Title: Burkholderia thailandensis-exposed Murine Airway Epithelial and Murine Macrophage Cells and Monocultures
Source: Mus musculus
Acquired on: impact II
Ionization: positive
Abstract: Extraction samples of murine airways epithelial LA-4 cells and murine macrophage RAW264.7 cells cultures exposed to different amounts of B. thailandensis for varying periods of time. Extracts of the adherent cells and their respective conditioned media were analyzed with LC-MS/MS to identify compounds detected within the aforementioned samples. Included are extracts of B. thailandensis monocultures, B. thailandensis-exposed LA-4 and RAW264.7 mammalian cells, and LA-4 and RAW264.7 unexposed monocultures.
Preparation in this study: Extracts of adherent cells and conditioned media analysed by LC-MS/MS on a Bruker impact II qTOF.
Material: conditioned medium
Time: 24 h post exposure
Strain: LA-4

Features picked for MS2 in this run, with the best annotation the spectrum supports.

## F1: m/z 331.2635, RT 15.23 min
81.0700 196 C6H9+; 91.0545 163 C7H7+; 93.0699 137 C7H9+; 95.0856 236 C7H11+; 105.0698 142 C8H9+; 107.0856 111 C8H11+; 109.1013 133 C8H13+; 119.0856 164 C9H11+; 121.1009 133 C9H13+; 133.1009 153 C10H13+; 135.1169 91 C10H15+; 147.1169 96 C11H15+; 161.1321 117 C12H17+; 175.1476 96 C13H19+; 203.1791 68 C15H23+; 239.2368 117 C16H31O+; 313.2727 110; 331.2628 999 C22H35O2+ (precursor)
-> Ion formula C22H35O2+; adduct and structure open. Likely class: Fatty Acyls. (p = 1.00)

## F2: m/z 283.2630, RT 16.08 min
69.0700 499 C5H9+; 81.0700 814 C6H9+; 83.0859 999 C6H11+; 88.0760 408; 95.0859 799 C7H11+; 97.1012 955 C7H13+; 107.0854 662 C8H11+; 109.1013 439 C8H13+; 121.1013 780 C9H13+; 125.0961 294 C8H13O+; 135.1166 617 C10H15+; 139.1122 481 C9H15O+; 149.1324 499 C11H17+; 153.1272 456 C10H17O+; 163.1480 316; 167.1429 270 C11H19O+; 247.2426 974 C18H31+; 265.2528 792 C18H33O+
-> Ion formula C18H35O2+; adduct and structure open. (p = 1.00)

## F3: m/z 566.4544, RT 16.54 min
86.0967 189 C5H12N+; 104.1070 999 C5H14NO+; 124.9998 158 C2H6O4P+; 184.0732 424 C5H15NO4P+; 564.4375 46; 566.4529 626 C30H65NO6P+ (precursor)
-> C30H65NO6P+; most likely C30H64NO6P as [M+H]+. No structure assigned. Likely class: Glycerophospholipids. (p = 0.93)

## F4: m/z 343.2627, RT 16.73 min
81.0701 191 C6H9+; 93.0701 335 C7H9+; 95.0858 224 C7H11+; 105.0699 274 C8H9+; 107.0860 205 C8H11+; 117.0703 214 C9H9+; 119.0858 310 C9H11+; 131.0860 287 C10H11+; 135.1167 109 C10H15+; 145.1011 259 C11H13+; 147.1170 188 C11H15+; 157.1021 109 C12H13+; 159.1171 201 C12H15+; 161.1327 170 C12H17+; 173.1329 134 C13H17+; 175.1484 119 C13H19+; 311.2361 182 C22H31O+; 343.2632 999 C23H35O2+ (precursor)
-> Ion formula C23H35O2+; adduct and structure open. Likely class: Fatty Acyls. (p = 1.00)

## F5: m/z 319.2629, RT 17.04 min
67.0546 76 C5H7+; 79.0540 204 C6H7+; 81.0698 201 C6H9+; 93.0699 453 C7H9+; 95.0854 263 C7H11+; 105.0698 275 C8H9+; 119.0855 259 C9H11+; 121.1010 319 C9H13+; 133.1006 188 C10H13+; 135.1167 116 C10H15+; 147.1171 173 C11H15+; 157.1008 63 C12H13+; 161.1320 145 C12H17+; 171.1171 61 C13H15+; 175.1477 87 C13H19+; 245.2264 77 C18H29+; 287.2363 256 C20H31O+; 319.2624 999 C21H35O2+ (precursor)
-> Ion formula C21H35O2+; adduct and structure open. (p = 1.00)

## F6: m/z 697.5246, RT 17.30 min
86.0968 188 C5H12N+; 146.9819 451 C2H5NaO4P+; 474.4668 46 C32H60NO+; 514.4602 348 C32H61NNaO2+; 697.5252 999 C37H75N2NaO6P+ (precursor)
-> C37H75N2NaO6P+; most likely C37H75N2O6P as [M+Na]+. No structure assigned. Likely class: Sphingolipids. (p = 0.91)

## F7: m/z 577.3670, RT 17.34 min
70.0651 78 C4H8N+; 76.0392 94 C2H6NO2+; 91.0543 151 C7H7+; 98.0600 79 C5H8NO+; 114.0370 202 C5H8NS+; 116.0704 139 C5H10NO2+; 160.0421 999 C6H10NO2S+; 172.0422 94 C7H10NO2S+; 176.0701 136 C10H10NO2+; 189.0688 74 C7H13N2O2S+; 202.0316 208 C11H8NOS+; 203.0811 150 C11H11N2O2+; 217.0633 940 C8H13N2O3S+; 218.0670 77; 220.0419 449 C11H10NO2S+; 335.1049 258; 418.3303 86 C26H44NO3+; 577.3643 702 C32H53N2O5S+ (precursor)
-> C32H53N2O5S+; most likely C32H52N2O5S as [M+H]+. No structure assigned. (p = 0.93).
Possible structures for C32H52N2O5S [M+H]+ (probability): CCCCCCCCCCCCCCCCOC(=O)C(NC(=O)Cc1ccccc1)C1NC(C(=O)O)C(C)(C)S1 (in silico) 22% | something else 78%

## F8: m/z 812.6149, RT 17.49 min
86.0968 47 C5H12N+; 184.0734 999 C5H15NO4P+; 810.5988 109; 812.6151 126 C46H87NO8P+ (precursor)
-> C46H87NO8P+; most likely C46H86NO8P as [M+H]+. No structure assigned. Likely class: Glycerophospholipids. (p = 0.95)

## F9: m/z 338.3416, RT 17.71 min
69.0699 48 C5H9+; 81.0699 66 C6H9+; 83.0855 140 C6H11+; 86.0602 32; 95.0855 82 C7H11+; 97.1010 128 C7H13+; 100.0758 65 C5H10NO+; 107.0855 40 C8H11+; 111.1170 45 C8H15+; 114.0916 53 C6H12NO+; 121.1013 41 C9H13+; 135.1164 44 C10H15+; 149.1319 31 C11H17+; 163.1481 20; 198.1853 19; 303.3031 68; 321.3145 179 C22H41O+; 338.3412 999 C22H44NO+ (precursor)
-> C22H43NO, [M+H]+: FA 22:1 amide or an isomer (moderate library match). Compound class: fatty acid amide.

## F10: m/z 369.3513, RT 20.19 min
81.0700 235 C6H9+; 95.0856 430 C7H11+; 105.0701 242 C8H9+; 109.1013 436 C8H13+; 119.0855 214 C9H11+; 133.1015 201 C10H13+; 135.1174 341 C10H15+; 147.1170 621 C11H15+; 149.1329 117 C11H17+; 161.1327 386 C12H17+; 163.1478 48 C12H19+; 175.1487 139 C13H19+; 189.1647 46 C14H21+; 201.1625 63; 215.1800 102 C16H23+; 369.3515 999 C27H45+ (precursor)
-> Ion formula C27H45+; adduct and structure open. Likely class: Steroids and steroid derivatives. (p = 1.00)
